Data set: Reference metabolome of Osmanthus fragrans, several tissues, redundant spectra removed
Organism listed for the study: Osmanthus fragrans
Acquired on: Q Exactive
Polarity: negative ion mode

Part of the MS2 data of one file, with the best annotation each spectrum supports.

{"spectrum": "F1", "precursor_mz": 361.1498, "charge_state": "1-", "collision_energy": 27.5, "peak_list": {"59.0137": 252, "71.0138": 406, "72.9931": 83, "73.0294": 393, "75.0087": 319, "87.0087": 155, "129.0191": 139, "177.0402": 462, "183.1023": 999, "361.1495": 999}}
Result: Assigned ions: 183.1023 C10H15O3-, 177.0402 C6H9O6-. Composition C16H25O9-; not identified further.

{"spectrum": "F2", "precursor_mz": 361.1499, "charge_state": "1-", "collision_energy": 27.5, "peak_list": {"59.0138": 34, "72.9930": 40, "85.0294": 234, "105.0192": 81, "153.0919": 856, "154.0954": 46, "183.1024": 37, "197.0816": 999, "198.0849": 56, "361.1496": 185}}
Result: Main product ions: 197.0816 C10H13O4-, 153.0919 C9H13O2-, 105.0192 C3H5O4-, 85.0294 C4H5O2-, 72.9930 C2HO3-. Likely formula C16H26O9 ([M-H]-, ion C16H25O9-).

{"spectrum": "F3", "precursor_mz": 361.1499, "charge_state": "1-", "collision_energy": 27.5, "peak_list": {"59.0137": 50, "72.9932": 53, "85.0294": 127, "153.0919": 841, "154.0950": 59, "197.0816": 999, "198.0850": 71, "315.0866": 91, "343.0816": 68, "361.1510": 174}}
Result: Main product ions: 197.0816 C10H13O4-, 153.0919 C9H13O2-, 85.0294 C4H5O2-. Likely formula C16H26O9 ([M-H]-, ion C16H25O9-).

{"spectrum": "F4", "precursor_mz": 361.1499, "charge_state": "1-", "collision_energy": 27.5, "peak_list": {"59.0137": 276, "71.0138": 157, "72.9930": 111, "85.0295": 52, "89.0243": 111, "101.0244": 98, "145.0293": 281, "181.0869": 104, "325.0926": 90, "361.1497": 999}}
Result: Main product ions: 181.0869 C10H13O3-, 145.0293 C9H5O2-, 89.0243 C3H5O3-, 72.9930 C2HO3-, 71.0138 C3H3O2-, 59.0137 C2H3O2-. Likely formula C16H26O9 ([M-H]-, ion C16H25O9-).

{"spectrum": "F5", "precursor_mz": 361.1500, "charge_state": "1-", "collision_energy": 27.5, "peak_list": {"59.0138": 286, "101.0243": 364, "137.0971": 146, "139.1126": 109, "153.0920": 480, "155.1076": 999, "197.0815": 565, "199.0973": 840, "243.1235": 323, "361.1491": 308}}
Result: Likely formula C16H26O9 ([M-H]-, ion C16H25O9-).

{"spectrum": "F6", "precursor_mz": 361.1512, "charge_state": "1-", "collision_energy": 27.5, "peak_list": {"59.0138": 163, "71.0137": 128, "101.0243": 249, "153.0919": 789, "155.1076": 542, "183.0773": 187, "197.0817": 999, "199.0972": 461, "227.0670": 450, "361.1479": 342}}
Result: Likely formula C16H26O9 ([M-H]-, ion C16H25O9-).

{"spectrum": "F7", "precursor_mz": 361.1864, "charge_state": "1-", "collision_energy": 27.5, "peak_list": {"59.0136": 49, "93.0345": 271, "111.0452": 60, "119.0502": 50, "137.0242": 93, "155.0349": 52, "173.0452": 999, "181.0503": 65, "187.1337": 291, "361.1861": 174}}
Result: Main product ions: 187.1337 C10H19O3-, 181.0503 C9H9O4-, 173.0452 C7H9O5-, 137.0242 C7H5O3-, 111.0452 C6H7O2-, 93.0345 C6H5O-. Composition C17H29O8-; not identified further. Likely class: Organooxygen compounds.

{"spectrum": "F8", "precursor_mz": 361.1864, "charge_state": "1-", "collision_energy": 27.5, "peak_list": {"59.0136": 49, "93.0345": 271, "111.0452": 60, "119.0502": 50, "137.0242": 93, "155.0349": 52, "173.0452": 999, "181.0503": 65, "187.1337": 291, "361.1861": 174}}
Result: Peaks explained: 187.1337 C10H19O3-, 173.0452 C7H9O5-, 93.0345 C6H5O-. Composition C17H29O8-; not identified further. Likely class: Organooxygen compounds.

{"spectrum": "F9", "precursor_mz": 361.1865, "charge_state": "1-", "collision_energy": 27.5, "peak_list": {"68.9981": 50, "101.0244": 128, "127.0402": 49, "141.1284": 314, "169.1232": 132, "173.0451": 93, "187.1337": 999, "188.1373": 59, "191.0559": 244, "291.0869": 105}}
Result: Peaks explained: 191.0559 C7H11O6-, 187.1337 C10H19O3-, 169.1232 C10H17O2-, 141.1284 C9H17O-. Likely formula C17H30O8 ([M-H]-, ion C17H29O8-).
Possible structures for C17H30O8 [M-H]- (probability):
  CCCCCC(O)CCCC(=O)OC1CC(O)(C(=O)O)CC(O)C1O (in silico) 0.05
  CCCCCCCC(O)CC(=O)OC1CC(O)(C(=O)O)CC(O)C1O (in silico) 0.04
  O=C(CCCCCCCCCO)OC1CC(O)(C(=O)O)CC(O)C1O (in silico) 0.04
  other 0.87

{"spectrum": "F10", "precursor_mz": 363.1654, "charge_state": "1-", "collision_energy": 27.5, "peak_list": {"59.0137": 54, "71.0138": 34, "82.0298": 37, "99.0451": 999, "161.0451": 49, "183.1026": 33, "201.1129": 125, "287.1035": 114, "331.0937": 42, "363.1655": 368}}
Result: Peaks explained: 201.1129 C10H17O4-, 161.0451 C6H9O5-, 99.0451 C5H7O2-, 59.0137 C2H3O2-. Likely formula C16H28O9 ([M-H]-, ion C16H27O9-).

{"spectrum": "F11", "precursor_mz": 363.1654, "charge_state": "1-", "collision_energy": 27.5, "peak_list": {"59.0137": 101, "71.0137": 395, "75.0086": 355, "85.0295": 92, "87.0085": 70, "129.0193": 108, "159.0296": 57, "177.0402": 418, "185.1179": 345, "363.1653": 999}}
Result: Main product ions: 177.0402 C6H9O6-, 71.0137 C3H3O2-. Composition C16H27O9-; not identified further.

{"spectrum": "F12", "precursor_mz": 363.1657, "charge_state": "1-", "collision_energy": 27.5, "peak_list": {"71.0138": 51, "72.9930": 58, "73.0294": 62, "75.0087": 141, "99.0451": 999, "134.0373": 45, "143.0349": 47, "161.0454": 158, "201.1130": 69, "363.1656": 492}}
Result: Main product ions: 161.0454 C6H9O5-, 99.0451 C5H7O2-. Likely formula C16H28O9 ([M-H]-, ion C16H27O9-).

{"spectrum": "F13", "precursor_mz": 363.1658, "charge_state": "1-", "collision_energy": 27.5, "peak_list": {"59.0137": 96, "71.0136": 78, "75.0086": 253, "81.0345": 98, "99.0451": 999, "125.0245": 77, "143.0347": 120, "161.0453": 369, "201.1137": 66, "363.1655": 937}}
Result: Peaks explained: 161.0453 C6H9O5-, 99.0451 C5H7O2-. Likely formula C16H28O9 ([M-H]-, ion C16H27O9-).

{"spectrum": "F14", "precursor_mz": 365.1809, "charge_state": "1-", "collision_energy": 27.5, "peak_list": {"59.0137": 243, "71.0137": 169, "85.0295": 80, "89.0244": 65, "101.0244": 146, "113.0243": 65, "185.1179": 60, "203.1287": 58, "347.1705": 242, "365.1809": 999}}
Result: Fragment formulas: 101.0244 C4H5O3-, 85.0295 C4H5O2-, 71.0137 C3H3O2-, 59.0137 C2H3O2-. Likely formula C16H30O9 ([M-H]-, ion C16H29O9-).

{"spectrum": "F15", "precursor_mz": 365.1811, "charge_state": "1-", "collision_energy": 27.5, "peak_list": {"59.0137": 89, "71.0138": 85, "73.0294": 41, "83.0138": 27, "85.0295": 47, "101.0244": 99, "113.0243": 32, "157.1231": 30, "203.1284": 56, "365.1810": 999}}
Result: Likely formula C16H30O9 ([M-H]-, ion C16H29O9-).

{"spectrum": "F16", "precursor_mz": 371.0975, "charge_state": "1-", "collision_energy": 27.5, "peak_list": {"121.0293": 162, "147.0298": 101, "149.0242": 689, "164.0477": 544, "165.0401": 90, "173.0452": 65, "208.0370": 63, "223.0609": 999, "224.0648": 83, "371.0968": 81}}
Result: Assigned ions: 223.0609 C11H11O5-, 173.0452 C7H9O5-, 165.0401 C5H9O6-, 149.0242 C8H5O3-, 147.0298 C5H7O5-, 121.0293 C7H5O2-. Likely formula C16H20O10 ([M-H]-, ion C16H19O10-).

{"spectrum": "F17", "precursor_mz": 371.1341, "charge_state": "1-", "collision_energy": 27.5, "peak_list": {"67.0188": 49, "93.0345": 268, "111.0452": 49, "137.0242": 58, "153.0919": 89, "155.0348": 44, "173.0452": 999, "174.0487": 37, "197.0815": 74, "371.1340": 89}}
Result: Assigned ions: 173.0452 C7H9O5-, 153.0919 C9H13O2-, 93.0345 C6H5O-. Likely formula C17H24O9 ([M-H]-, ion C17H23O9-).

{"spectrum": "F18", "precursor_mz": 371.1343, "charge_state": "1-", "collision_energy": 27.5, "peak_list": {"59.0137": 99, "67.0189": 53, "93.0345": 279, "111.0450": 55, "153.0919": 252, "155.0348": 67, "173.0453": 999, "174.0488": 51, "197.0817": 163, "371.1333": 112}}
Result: Fragments: 197.0817 C10H13O4-, 173.0453 C7H9O5-, 155.0348 C7H7O4-, 153.0919 C9H13O2-, 93.0345 C6H5O-, 59.0137 C2H3O2-. Likely formula C17H24O9 ([M-H]-, ion C17H23O9-).

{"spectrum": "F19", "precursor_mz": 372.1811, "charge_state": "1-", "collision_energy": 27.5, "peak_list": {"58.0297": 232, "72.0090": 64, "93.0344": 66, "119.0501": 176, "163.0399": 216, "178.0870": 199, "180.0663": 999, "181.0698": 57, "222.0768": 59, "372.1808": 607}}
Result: Fragment formulas: 180.0663 C9H10NO3-, 178.0870 C10H12NO2-, 163.0399 C9H7O3-, 58.0297 C2H4NO-. Likely formula C21H27NO5 ([M-H]-, ion C21H26NO5-). Likely class: Carboxylic acids and derivatives.
Possible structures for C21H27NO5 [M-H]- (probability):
  CCC=CCC1C(=O)CCC1CC(=O)NC(Cc1ccc(O)cc1)C(=O)O 0.44
  other 0.56

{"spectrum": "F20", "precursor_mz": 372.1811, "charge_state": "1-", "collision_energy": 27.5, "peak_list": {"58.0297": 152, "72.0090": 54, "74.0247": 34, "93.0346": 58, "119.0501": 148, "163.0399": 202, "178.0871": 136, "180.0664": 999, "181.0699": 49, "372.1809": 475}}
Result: Fragment formulas: 180.0664 C9H10NO3-, 163.0399 C9H7O3-, 58.0297 C2H4NO-. Likely formula C21H27NO5 ([M-H]-, ion C21H26NO5-). Likely class: Carboxylic acids and derivatives.
Possible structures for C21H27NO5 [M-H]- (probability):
  CCC=CCC1C(=O)CCC1CC(=O)NC(Cc1ccc(O)cc1)C(=O)O 0.44
  other 0.56

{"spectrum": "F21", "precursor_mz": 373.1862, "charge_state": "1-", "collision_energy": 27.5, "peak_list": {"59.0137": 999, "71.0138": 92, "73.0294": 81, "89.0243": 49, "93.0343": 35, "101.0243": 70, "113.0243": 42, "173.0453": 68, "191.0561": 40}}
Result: Fragments: 71.0138 C3H3O2-, 59.0137 C2H3O2-. Likely formula C18H30O8 ([M-H]-, ion C18H29O8-).

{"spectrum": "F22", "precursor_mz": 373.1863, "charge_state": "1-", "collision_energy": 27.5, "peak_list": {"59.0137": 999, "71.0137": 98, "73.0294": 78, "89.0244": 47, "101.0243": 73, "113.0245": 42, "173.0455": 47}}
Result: Likely formula C18H30O8 ([M-H]-, ion C18H29O8-).

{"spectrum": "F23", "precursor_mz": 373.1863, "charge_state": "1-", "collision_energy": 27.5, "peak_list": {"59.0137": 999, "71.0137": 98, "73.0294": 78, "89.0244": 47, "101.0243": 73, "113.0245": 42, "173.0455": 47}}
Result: Fragment formulas: 71.0137 C3H3O2-, 59.0137 C2H3O2-. Likely formula C18H30O8 ([M-H]-, ion C18H29O8-).

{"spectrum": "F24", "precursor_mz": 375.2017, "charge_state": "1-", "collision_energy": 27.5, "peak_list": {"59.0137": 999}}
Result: Composition C18H31O8-; not identified further.

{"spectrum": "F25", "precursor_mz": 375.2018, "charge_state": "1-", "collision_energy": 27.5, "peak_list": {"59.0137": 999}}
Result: Composition C18H31O8-; not identified further.

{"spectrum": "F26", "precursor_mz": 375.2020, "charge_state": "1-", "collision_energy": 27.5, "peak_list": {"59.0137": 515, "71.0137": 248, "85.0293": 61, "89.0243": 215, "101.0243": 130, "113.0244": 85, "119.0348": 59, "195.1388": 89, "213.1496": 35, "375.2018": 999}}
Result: Likely formula C18H32O8 ([M-H]-, ion C18H31O8-).
Possible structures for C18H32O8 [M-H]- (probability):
  O=C(O)CCCCCCCC=CCCOC1OC(CO)C(O)C(O)C1O 0.25
  other 0.75

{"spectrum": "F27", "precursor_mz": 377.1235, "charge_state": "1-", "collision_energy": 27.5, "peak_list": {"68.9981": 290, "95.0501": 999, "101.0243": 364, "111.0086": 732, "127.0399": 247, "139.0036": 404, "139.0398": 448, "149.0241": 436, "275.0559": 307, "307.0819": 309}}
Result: Assigned ions: 149.0241 C8H5O3-, 139.0398 C7H7O3-, 111.0086 C5H3O3-, 95.0501 C6H7O-. Likely formula C19H22O8 ([M-H]-, ion C19H21O8-).
Possible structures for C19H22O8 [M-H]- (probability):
  Oleuropein aglycone, CC=C1C(O)OC=C(C(=O)OC)C1CC(=O)OCCc1ccc(O)c(O)c1 0.16
  2-(3,4-Dihydroxyphenylethyl)-6-epi-elenaiate, COC(=O)C1=COC(C)C(C=O)C1CC(=O)OCCc1ccc(O)c(O)c1 0.04
  CC=C(C=O)C(CC(=O)OCCc1ccc(O)c(O)c1)C(C=O)C(=O)OC 0.03
  other 0.77

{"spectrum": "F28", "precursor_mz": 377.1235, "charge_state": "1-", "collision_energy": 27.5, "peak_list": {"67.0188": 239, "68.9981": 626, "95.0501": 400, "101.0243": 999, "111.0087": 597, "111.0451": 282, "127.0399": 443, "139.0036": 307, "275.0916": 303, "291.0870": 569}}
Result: Fragment formulas: 127.0399 C6H7O3-, 111.0087 C5H3O3-, 101.0243 C4H5O3-, 68.9981 C3HO2-. Likely formula C19H22O8 ([M-H]-, ion C19H21O8-).

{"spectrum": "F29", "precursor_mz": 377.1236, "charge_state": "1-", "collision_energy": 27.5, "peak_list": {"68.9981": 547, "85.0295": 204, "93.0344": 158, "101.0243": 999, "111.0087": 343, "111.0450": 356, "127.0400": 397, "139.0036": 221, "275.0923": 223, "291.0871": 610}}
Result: Fragment formulas: 291.0871 C15H15O6-, 101.0243 C4H5O3-, 68.9981 C3HO2-. Likely formula C19H22O8 ([M-H]-, ion C19H21O8-).

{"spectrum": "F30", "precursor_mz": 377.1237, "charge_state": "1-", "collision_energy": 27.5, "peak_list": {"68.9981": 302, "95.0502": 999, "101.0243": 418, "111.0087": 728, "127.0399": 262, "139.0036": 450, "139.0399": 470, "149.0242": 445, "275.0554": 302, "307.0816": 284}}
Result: Fragment formulas: 111.0087 C5H3O3-, 95.0502 C6H7O-. Likely formula C19H22O8 ([M-H]-, ion C19H21O8-).
Possible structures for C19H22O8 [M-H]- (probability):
  Oleuropein aglycone, CC=C1C(O)OC=C(C(=O)OC)C1CC(=O)OCCc1ccc(O)c(O)c1 0.16
  2-(3,4-Dihydroxyphenylethyl)-6-epi-elenaiate, COC(=O)C1=COC(C)C(C=O)C1CC(=O)OCCc1ccc(O)c(O)c1 0.04
  CC=C(C=O)C(CC(=O)OCCc1ccc(O)c(O)c1)C(C=O)C(=O)OC 0.03
  other 0.77
